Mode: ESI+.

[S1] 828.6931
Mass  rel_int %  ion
184.0731  6
197.0807  6  C10H13O4+
264.2692  14  C18H34N+
618.6175  6  C41H80NO2+
630.6189  33  C42H80NO2+ loss of C6H14O7
648.6303  39  C42H82NO3+ loss of C6H12O6
666.6392  4
793.6147  4
810.6842  100  C48H92NO8+ loss of H2O
828.6925  87  precursor
Call: Likely formula C48H93NO9 ([M+H]+, ion C48H94NO9+). Likely class: Sphingolipids. (p = 1.00). Observed at 8.2 min.

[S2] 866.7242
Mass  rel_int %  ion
521.4557  7  C33H61O4+
545.4573  27  C35H61O4+
547.4717  21  C35H63O4+
571.4718  7  C37H63O4+
573.4870  7  C37H65O4+
597.4879  14  C39H65O4+
599.5035  12  C39H67O4+
825.6957  7  C53H93O6+ loss of C2H3N
842.7233  13
866.7236  100  precursor
Call: Composition C55H96NO6+; not identified further. Likely class: Glycerolipids. (p = 0.99). Observed at 9.7 min.

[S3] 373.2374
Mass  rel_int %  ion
151.0762  6  C9H11O2+
154.0617  13  C8H10O3+•
167.0691  5
169.0851  8  C9H13O3+
182.0573  11  C9H10O4+•
197.0809  100  C10H13O4+ loss of C13H20
237.1131  15  C13H17O4+ loss of C10H16
341.2130  9  C22H29O3+ loss of CH4O
355.2278  11  C23H31O3+ loss of H2O
373.2390  54  precursor
Call: Composition C23H33O4+; not identified further. (p = 0.98). Observed at 9.5 min.

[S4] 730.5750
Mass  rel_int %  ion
294.3170  2
307.3000  2
339.2908  49  C21H39O3+
392.2940  28
462.3007  3  C23H45NO6P+
589.5570  13  C39H73O3+ loss of C2H8NO4P
626.5941  2
677.5532  4
712.5688  2
730.5767  100  precursor
Call: Composition C41H81NO7P+; not identified further. Likely class: Glycerophospholipids. (p = 1.00). Observed at 7.7 min.

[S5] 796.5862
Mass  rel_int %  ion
184.0730  13  C5H15NO4P+
605.5513  43  C39H73O4+ loss of C6H10NO4P
655.5677  100  C43H75O4+ loss of C2H8NO4P
746.5763  22
Call: Composition C45H83NO8P+; not identified further. Likely class: Glycerophospholipids. (p = 0.99). Observed at 7.4 min.

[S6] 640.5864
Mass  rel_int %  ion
252.2699  5  C17H34N+
264.2696  50  C18H34N+
282.2800  8  C18H36NO+
339.2901  39  C21H39O3+
341.3057  39  C21H41O3+
605.5507  100  C39H73O4+ loss of H2O + NH3
612.6077  7
623.5613  7  C39H75O5+ loss of NH3
630.6198  46
640.5878  33  precursor
Call: Composition C39H78NO5+; not identified further. Likely class: Glycerolipids. (p = 1.00). Observed at 8.5 min.

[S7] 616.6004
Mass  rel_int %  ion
238.2527  3  C16H32N+
250.2527  33  C17H32N+
262.2527  10  C18H32N+
264.2689  29  C18H34N+
268.2657  4
282.2777  5  C18H36NO+
557.1586  6
590.5876  40  C39H76NO2+ loss of C2H2
598.5919  4  C41H76NO+ loss of H2O
616.6030  100  precursor
Call: Composition C41H78NO2+; not identified further. (p = 0.92). Observed at 8.2 min.

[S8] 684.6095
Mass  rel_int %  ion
239.2381  3  C16H31O+
383.3170  19  C23H43O4+
411.3463  90  C25H47O4+
439.3771  10  C27H51O4+
467.4112  6  C29H55O4+
523.4700  8  C33H63O4+ loss of C8H19NO2
551.5016  52  C35H67O4+ loss of C6H15NO2
579.5321  10
684.6120  100  precursor
Call: C41H78O6, [M+NH4]+: TG 38:0 or an isomer (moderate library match). Belongs to triacylglycerol. Observed at 9.1 min.

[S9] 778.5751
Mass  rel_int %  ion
387.2899  52  C25H39O3+
392.2929  24
510.2992  3  C27H45NO6P+
624.6042  2
637.5559  15  C43H73O3+ loss of C2H8NO4P
655.5643  2  C43H75O4+ loss of C2H6NO3P
738.5860  8
760.5632  2  C45H79NO6P+ loss of H2O
778.5750  100  precursor
Call: Composition C45H81NO7P+; not identified further. Likely class: Glycerophospholipids. (p = 1.00). Observed at 7.4 min.

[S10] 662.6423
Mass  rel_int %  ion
250.2530  6  C17H32N+
262.2534  29  C18H32N+
264.2689  48  C18H34N+
282.2792  8  C18H36NO+
600.6064  11  C41H78NO+ loss of C2H6O2
618.6197  100  C41H80NO2+ loss of C2H4O
626.6250  7  C43H80NO+ loss of 2 H2O
636.6291  14  C41H82NO3+ loss of C2H2
644.6345  74  C43H82NO2+ loss of H2O
662.6443  19  precursor
Call: Cer 43:2;O2, C43H83NO3, [M+H]+; ceramide by its class-specific fragments. Observed at 8.7 min.

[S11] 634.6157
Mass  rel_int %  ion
262.2542  39  C18H32N+
264.2696  53  C18H34N+
313.2740  16  C19H37O3+
341.3055  19  C21H41O3+
579.5347  63
614.5743  14
616.6047  96  C41H78NO2+ loss of H2O
632.5694  10
632.6313  68
634.6159  100  precursor
Call: ceramide; Cer 41:2;O2; C41H79NO3; [M+H]+. Sum composition; the individual chains are not resolved. Observed at 8.4 min.

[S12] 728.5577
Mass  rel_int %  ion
337.2738  13  C21H37O3+
339.2902  32  C21H39O3+
365.3056  2  C23H41O3+
390.2777  19
392.2924  6
462.2990  2  C23H45NO6P+
587.5400  14  C39H71O3+ loss of C2H8NO4P
641.5220  4
653.5508  3
728.5602  100  precursor
Call: Likely formula C41H78NO7P ([M+H]+, ion C41H79NO7P+). Likely class: Glycerophospholipids. (p = 0.99). Observed at 7.2 min.

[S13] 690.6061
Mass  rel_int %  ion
337.2715  38
339.2903  19  C21H39O3+
353.3083  28  C25H39N+•
355.3226  31  C22H43O3+
617.5541  100
652.5405  30
652.5896  29  C40H78NO5+ loss of C3H2
652.6445  25
655.5651  30  C43H75O4+ loss of H2O + NH3
673.5822  21
Call: Composition C43H80NO5+; not identified further. Likely class: Glycerolipids. (p = 0.97). Observed at 8.3 min.

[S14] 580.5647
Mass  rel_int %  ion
264.2697  54  C18H34N+
282.2798  20  C18H36NO+
299.3076  5
309.3259  5
310.3119  16  C20H40NO+
339.2905  15  C21H39O3+
371.0567  7
544.5433  7  C37H70NO+ loss of 2 H2O
562.5570  100  C37H72NO2+ loss of H2O
565.5674  40
Call: Level 3: Cer 18:1;O2/19:0 | C37H73NO3 | [M+H]+. Double-bond positions are not determined. Observed at 7.7 min.

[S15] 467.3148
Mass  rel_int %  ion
181.0850  3  C10H13O3+
197.0804  52  C10H13O4+
217.1951  3  C16H25+
231.1004  3  C14H15O3+
237.1120  5  C13H17O4+
435.2891  5  C29H39O3+ loss of CH4O
441.3005  3  C28H41O4+ loss of C2H2
449.3046  7  C30H41O3+ loss of H2O
455.3158  19
467.3163  100  precursor
Call: Formula only (level 4): ion C30H43O4+; adduct uncertain. Observed at 9.4 min.

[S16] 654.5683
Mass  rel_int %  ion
355.2854  32  C21H39O4+
381.2987  70  C23H41O4+
383.3163  26  C23H43O4+
549.4870  26  C35H65O4+ loss of C4H11NO2
563.5418  19  C37H71O3+ loss of C2H5NO3
577.5173  25  C37H69O4+ loss of C2H7NO2
579.5340  97  C37H71O4+ loss of C2H5NO2
618.6136  9
619.5269  100  C39H71O5+ loss of H2O + NH3
636.6281  70
Call: Best ion formula, uncertain: C39H76NO6+. Observed at 8.4 min.

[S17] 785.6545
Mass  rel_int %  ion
184.0733  29  C5H15NO4P+
294.3160  2  C20H40N+
387.2903  37
392.2930  13
637.5566  7
726.5074  2
778.5755  44
785.6504  100  precursor
Call: Level 3: SM 40:2;O2 | C45H89N2O6P | [M+H]+. Observed at 7.4 min.

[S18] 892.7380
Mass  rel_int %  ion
571.4728  11  C37H63O4+
573.4877  12  C37H65O4+
595.4722  10  C39H63O4+
597.4880  6  C39H65O4+
599.5038  6  C39H67O4+
621.4877  4  C41H65O4+
623.5028  3  C41H67O4+
854.7209  3  C54H96NO6+ loss of C3H2
875.7142  11  C57H95O6+ loss of NH3
892.7396  100  precursor
Call: Composition C57H98NO6+; not identified further. Likely class: Glycerolipids. (p = 1.00). Observed at 9.7 min.

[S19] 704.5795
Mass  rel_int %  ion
250.2533  4  C17H32N+
405.2997  5  C25H41O4+
407.3164  46  C25H43O4+
409.3316  6  C25H45O4+
590.5898  5  C39H76NO2+ loss of C4H2O4
599.5046  30  C39H67O4+ loss of C4H11NO2
616.1769  10
616.6035  27  C41H78NO2+ loss of C2O4
687.5563  13  C43H75O6+ loss of NH3
704.5836  100  precursor
Call: Composition C43H78NO6+; not identified further. Likely class: Glycerolipids. (p = 0.99). Observed at 8.3 min.

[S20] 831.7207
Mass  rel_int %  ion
59.0635  13
493.4238  4
529.4286  4  C34H57O4+
547.4706  3
573.4824  3  C32H65N2O6+
575.5002  14
601.5169  4
790.6910  28  C49H92NO6+ loss of C2H3N
802.6937  39  C50H92NO6+ loss of CH3N
831.7180  100  precursor
Call: Composition C51H95N2O6+; not identified further. Another ion of the same compound would help confirm this. (p = 0.90). Observed at 9.6 min.

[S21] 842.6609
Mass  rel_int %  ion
184.0737  79  C5H15NO4P+
801.6877  100
842.6669  63  precursor
Call: PC 40:2, C48H92NO8P, [M+H]+; phosphatidylcholine by its class-specific fragments. Observed at 8.0 min.

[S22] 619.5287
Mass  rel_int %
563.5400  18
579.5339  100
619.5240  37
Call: Best ion formula, uncertain: C37H72NaO5+. Observed at 8.4 min.

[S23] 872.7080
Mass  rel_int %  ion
184.0725  13  C5H15NO4P+
575.5045  1  C37H67O4+
713.5691  20
855.7186  1
872.7126  100  precursor
Call: Fragments are those of a phosphatidylcholine. Mass fits PC 42:1, C50H98NO8P, as [M+H]+. Observed at 9.0 min.

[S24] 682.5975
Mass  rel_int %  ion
265.2537  2  C18H33O+
381.2996  9  C23H41O4+
383.3159  37  C23H43O4+
409.3314  48  C25H45O4+
577.5190  48  C37H69O4+ loss of C4H11NO2
605.5505  4  C39H73O4+ loss of C2H7NO2
607.5660  4  C39H75O4+ loss of C2H5NO2
659.6010  2
659.6491  2
682.5978  100  precursor
Call: Likely formula C41H76O6 ([M+NH4]+, ion C41H80NO6+). Likely class: Glycerolipids. (p = 0.99). Observed at 8.8 min.

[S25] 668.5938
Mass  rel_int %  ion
262.2535  15  C18H32N+
264.2693  7  C18H34N+
280.2646  2  C18H34NO+
610.5941  5
628.6047  38
629.5513  10
629.6014  6
646.5490  4
646.6147  7
668.5959  100  precursor
Call: Likely formula C42H79NO3 ([M+Na]+, ion C42H79NNaO3+). Likely class: Sphingolipids. (p = 0.95). Observed at 8.1 min.

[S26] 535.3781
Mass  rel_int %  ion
181.0852  1
197.0807  38  C10H13O4+
237.1131  3  C13H17O4+
263.1290  2
503.3547  4  C34H47O3+ loss of CH4O
505.3717  2
509.3638  3  C33H49O4+ loss of C2H2
517.3699  4  C35H49O3+ loss of H2O
523.3793  18
535.3797  100  precursor
Call: Precursor ion composition C35H51O4+; no structure assigned. Observed at 9.4 min.

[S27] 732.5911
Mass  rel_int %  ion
184.0729  32  C5H15NO4P+
337.2731  16  C21H37O3+
338.2769  19
599.5054  8  C39H67O4+ loss of C2H16NO3P
600.5046  29
617.5151  6
618.5153  26  C39H71O3P+•
634.5377  6
635.5429  24  C39H74NO3P+•
732.5901  100  precursor
Call: Level 3: PC O-33:1 | C41H82NO7P | [M+H]+. Observed at 7.3 min.

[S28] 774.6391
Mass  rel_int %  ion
184.0735  24  C5H15NO4P+
185.0757  1
385.2758  1  C25H37O3+
568.5681  1
626.5903  1
633.5755  1
750.5495  4
750.6271  16
750.7095  2
774.6363  100  precursor
Call: [M+H]+ of PC O-36:1, C44H88NO7P (rule-based lipid annotation). Observed at 7.8 min.

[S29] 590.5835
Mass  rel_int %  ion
238.2534  4  C16H32N+
250.2538  27  C17H32N+
252.2688  3  C17H34N+
264.2699  37  C18H34N+
268.2597  4
282.2824  8
396.0740  2
560.5741  8  C38H74NO+ loss of CH2O
572.5853  4
590.5850  100  precursor
Call: Likely formula C39H77NO3 ([M+H-H2O]+, ion C39H76NO2+). Likely class: Sphingolipids. (p = 0.98). Observed at 8.2 min.

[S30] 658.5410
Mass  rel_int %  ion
293.2270  7  C22H29+
311.2383  12  C22H31O+
313.2751  100  C19H37O3+
385.2749  20  C25H37O3+
588.5347  69  C38H70NO3+ loss of C3H2O2
623.5043  11  C41H67O4+ loss of H2O + NH3
641.5140  21  C41H69O5+ loss of NH3
658.5429  95  precursor
Call: Composition C41H72NO5+; not identified further. Likely class: Glycerolipids. (p = 1.00). Observed at 7.4 min.

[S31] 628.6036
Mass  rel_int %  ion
237.0839  4
250.2531  3  C17H32N+
262.2533  27  C18H32N+
264.2690  11  C18H34N+
280.2633  4  C18H34NO+
327.2919  3  C23H37N+•
339.2912  2
591.5364  6
610.5939  8  C42H76NO+ loss of H2O
628.6039  100  precursor
Call: Composition C42H78NO2+; not identified further. (p = 0.94). Observed at 8.1 min.

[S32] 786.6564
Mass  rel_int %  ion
184.0724  92  C9H12O4+•
383.3137  16  C23H43O4+
411.3465  73  C25H47O4+
489.3943  65  C31H53O4+
491.4116  14  C31H55O4+
551.5050  49  C35H67O4+
597.4852  10  C39H65O4+ loss of C10H23NO2
599.5022  71  C39H67O4+ loss of C10H21NO2
684.6131  100  C41H82NO6+ loss of C8H6
769.6320  22  C49H85O6+ loss of NH3
Call: Level 4: C49H88NO6+. Observed at 9.1 min.

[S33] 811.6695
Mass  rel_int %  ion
184.0734  43  C5H15NO4P+
185.0764  1
628.5358  2
752.5292  3
753.5648  2
790.6230  11
793.6597  3  C47H90N2O5P+ loss of H2O
809.1005  2
811.6613  100  precursor
Call: [M+H]+ of SM 42:3;O2, C47H91N2O6P (rule-based lipid annotation). Only the total of carbons and double bonds is known. Observed at 7.3 min.

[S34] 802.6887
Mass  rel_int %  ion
491.4102  14  C31H55O4+
493.4250  21  C31H57O4+
517.4276  20  C33H57O4+
545.4577  9  C35H61O4+
573.4883  9  C37H65O4+
575.5035  42  C37H67O4+
601.5196  13  C39H69O4+
603.5369  11  C39H71O4+ loss of C11H21NO2
790.6934  100
802.6883  50  precursor
Call: Composition C50H92NO6+; not identified further. Likely class: Glycerolipids. (p = 0.92). Observed at 9.6 min.

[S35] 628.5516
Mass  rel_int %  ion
239.2375  3
327.2527  3
355.2851  81  C21H39O4+
383.3158  20  C23H43O4+
523.4716  20  C33H63O4+ loss of C4H11NO2
551.5035  21  C35H67O4+ loss of C2H7NO2
628.5500  100  precursor
Call: Composition C37H74NO6+; not identified further. Likely class: Glycerolipids. (p = 1.00). Observed at 8.3 min.

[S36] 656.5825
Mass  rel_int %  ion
383.3136  6  C23H43O4+
411.3411  7
439.3783  32  C27H51O4+
467.4123  12  C29H55O4+ loss of C10H23NO2
495.4384  9  C31H59O4+ loss of C8H19NO2
557.1626  24
616.1772  100
616.3854  4
621.5688  7
656.5742  44
Call: [M+NH4]+ of TG 36:0, C39H74O6 (rule-based lipid annotation). Observed at 8.7 min.

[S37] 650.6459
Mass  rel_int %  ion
252.2711  7
262.2536  35  C18H32N+
264.2689  52  C18H34N+
341.3071  7  C21H41O3+
579.5314  26
604.6094  7
616.6028  100  C41H78NO2+ loss of CH6O
632.6316  71  C42H82NO2+ loss of H2O
634.6153  82  C41H80NO3+ loss of CH4
650.6401  9  precursor
Call: Level 3: Cer 42:1;O2 | C42H83NO3 | [M+H]+. Observed at 8.4 min.

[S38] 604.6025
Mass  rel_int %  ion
195.0367  3
252.2688  5  C17H34N+
264.2693  49  C18H34N+
282.2795  7  C18H36NO+
329.0083  2
339.2902  2
371.0554  14
574.5933  2  C39H76NO+ loss of CH2O
586.5934  8  C40H76NO+ loss of H2O
604.6035  100  precursor
Call: Composition C40H78NO2+; not identified further. Likely class: Sphingolipids. (p = 0.99). Observed at 8.5 min.

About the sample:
Source: Rattus norvegicus
Preparation in this study: Lipid extraction from supraspinatus muscle.
Time: 10 days after surgery
Material: supraspinatus muscle
Setting: right shoulder
Health: rotator cuff tear
Dataset: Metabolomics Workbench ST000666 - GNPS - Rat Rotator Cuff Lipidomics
